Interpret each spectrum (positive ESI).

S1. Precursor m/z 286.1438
112.0759/61 "C6H10NO+ (*C(=O)N1CCCCC1)";
135.0444/172 "C8H7O2+";
143.0495/42 "C10H7O+";
171.0442/40 "C11H7O2+";
201.0551/999 "C12H9O3+ (*C(=O)C=CC=Cc1ccc2c(c1)OCO2)";
202.0585/126;
286.1439/770 "precursor"
Assignment: C17H19NO3, seen as [M+H]+. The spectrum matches Piperine, O=C(C=CC=Cc1ccc2c(c1)OCO2)N1CCCCC1 (MSI level 2). Belongs to Alkaloids and derivatives. Eluted at 4.6 min.

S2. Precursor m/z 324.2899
62.0605/999 "C2H8NO+";
67.0546/81 "C5H7+";
81.0701/95 "C6H9+";
93.0700/44 "C7H9+";
95.0855/109 "C7H11+";
109.1014/83 "C8H13+";
133.1016/51 "C10H13+";
306.2795/43 "C20H36NO+";
307.2641/46 "C20H35O2+";
324.2897/205 "precursor"
Assignment: Lipid NAE 18:2 (C20H37NO2, [M+H]+); chains and positions are not fixed. (p = 0.96). Eluted at 4.9 min.

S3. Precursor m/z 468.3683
145.1015/133 "C11H13+";
159.1170/122 "C12H15+";
213.1640/96 "C16H21+";
227.1796/69 "C17H23+";
241.1951/65 "C18H25+";
355.2635/82;
397.3103/999 "C27H41O2+";
398.3137/307;
415.3209/292 "C27H43O3+";
416.3244/92
Assignment: Putatively trihydroxycholestanoic acid (C27H46O5, [M+NH4]+): CC(CCCC(C)C1CCC2C3C(O)CC4CC(O)CCC4(C)C3CC(O)C12C)C(=O)O A positional isomer or stereoisomer could give the same spectrum. (Steroids and steroid derivatives). Eluted at 5.0 min.

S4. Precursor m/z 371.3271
90.9768/116;
268.2637/999 "C17H34NO+";
269.2672/191
Assignment: The ion is C21H43N2O3+. (p = 0.99). Eluted at 4.7 min.

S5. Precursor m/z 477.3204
81.0700/282 "C6H9+";
95.0858/303 "C7H11+";
107.0858/207 "C8H11+";
109.1015/281 "C8H13+";
143.1072/249 "C8H15O2+";
147.1173/131 "C11H15+";
151.0758/701 "C9H11O2+";
159.1172/155 "C12H15+";
165.0910/289 "C10H13O2+";
191.1071/999 "C12H15O2+"
Assignment: The ion is C28H45O6+. (p = 0.99). Eluted at 4.7 min.

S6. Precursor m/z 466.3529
81.0701/281 "C6H9+";
85.0650/184 "C5H9O+";
95.0856/206 "C7H11+";
147.1171/162 "C11H15+";
159.1171/187 "C12H15+";
255.2111/181 "C19H27+";
355.2632/999 "C24H35O2+";
373.2732/378 "C24H37O3+";
395.2953/190 "C27H39O2+";
413.3053/269 "C27H41O3+"
Assignment: The ion is C27H48NO5+. Likely class: Steroids and steroid derivatives. (p = 1.00). Eluted at 4.6 min.

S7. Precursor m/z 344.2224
57.0704/285 "C4H9+";
74.0967/525 "C4H12N+";
89.0599/362;
90.9769/254;
123.0444/999 "C7H7O2+";
133.1018/180 "C10H13+";
135.1172/521 "C10H15+";
222.1857/243 "C14H24NO+";
243.1388/230 "C16H19O2+";
344.2222/357 "precursor"
Assignment: Likely formula C21H29NO3 ([M+H]+, ion C21H30NO3+). (p = 0.96). Eluted at 4.7 min.
Ranked candidates for C21H29NO3 [M+H]+: CC(C)CNC(=O)C=CC=CCCCCC=Cc1ccc(O)c(O)c1 (in silico), p=14% | something else, p=86%

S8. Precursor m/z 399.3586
86.0966/373 "C5H12N+";
95.0857/55 "C7H11+";
128.1073/434 "C7H14NO+";
145.1339/999 "C7H17N2O+";
146.1372/50;
165.0914/97 "C10H13O2+";
237.1488/45;
322.3107/91 "C21H40NO+";
381.3478/773 "C23H45N2O2+";
382.3511/189
Assignment: Likely formula C23H46N2O3 ([M+H]+, ion C23H47N2O3+). (p = 0.98). Eluted at 4.8 min.

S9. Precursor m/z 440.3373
90.9767/156;
115.0757/96 "C6H11O2+";
213.1640/83 "C16H21+";
227.1432/93 "C16H19O+";
319.2424/103;
337.2528/157 "C24H33O+";
369.2792/999 "C25H37O2+";
370.2824/280;
387.2896/472 "C25H39O3+";
388.2935/118
Assignment: Cholic Acid, Methyl Ester, COC(=O)CCC(C)C1CCC2C3C(O)CC4CC(O)CCC4(C)C3CC(O)C12C or a close isomer (C25H42O5, [M+NH4]+). Likely class: Steroids and steroid derivatives. (p = 0.91). Eluted at 4.9 min.
Ranked candidates for C25H42O5 [M+NH4]+: Cholic Acid, Methyl Ester, COC(=O)CCC(C)C1CCC2C3C(O)CC4CC(O)CCC4(C)C3CC(O)C12C, p=27% | CC(CC(C)C1CCC2C3C(O)CC4CC(O)CCC4(C)C3CC(O)C12C)C(=O)O, p=6% | COC(=O)CCC(C)C1CC(O)C2C3C(O)CC4CC(O)CCC4(C)C3CCC12C, p=3% | something else, p=64%

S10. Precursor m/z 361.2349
81.0700/58 "C6H9+";
90.9767/90;
91.8920/45;
95.0857/36 "C7H11+";
97.0648/61 "C6H9O+";
139.0369/359 "C5H8NaO3+";
140.0404/35;
245.1879/50 "C15H26NaO+";
343.2245/41 "C20H32NaO3+";
361.2350/999 "precursor"
Assignment: Likely formula C20H34O4 ([M+Na]+, ion C20H34NaO4+). (p = 0.92). Eluted at 4.6 min.

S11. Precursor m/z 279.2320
67.0546/458 "C5H7+";
71.0859/333 "C5H11+";
81.0701/801 "C6H9+";
85.1013/312 "C6H13+";
95.0857/744 "C7H11+";
99.0806/228 "C6H11O+";
109.1014/349 "C8H13+";
113.0964/254 "C7H13O+";
123.1171/225 "C9H15+";
279.2321/999 "precursor"
Assignment: The ion is C18H31O2+. (p = 1.00). Eluted at 4.8 min.

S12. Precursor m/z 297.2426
67.0546/643 "C5H7+";
71.0859/855 "C5H11+";
81.0701/999 "C6H9+";
95.0856/930 "C7H11+";
99.0806/705 "C6H11O+";
109.1015/586 "C8H13+";
113.0964/441 "C7H13O+";
147.1173/589 "C11H15+";
261.2216/413 "C18H29O+";
279.2318/958 "C18H31O2+"
Assignment: The ion is C18H33O3+. (p = 1.00). Eluted at 4.8 min.

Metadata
Source: Homo sapiens
MS platform: Q Exactive
Study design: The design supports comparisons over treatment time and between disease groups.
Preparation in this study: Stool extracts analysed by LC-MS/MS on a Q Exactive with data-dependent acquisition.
Sample metadata: clinical group: Crohn's disease; time: week 2; material: feces
Data set: Untargeted Metabolomics Samples UCSD
Keywords: untargeted metabolomics, LCMS
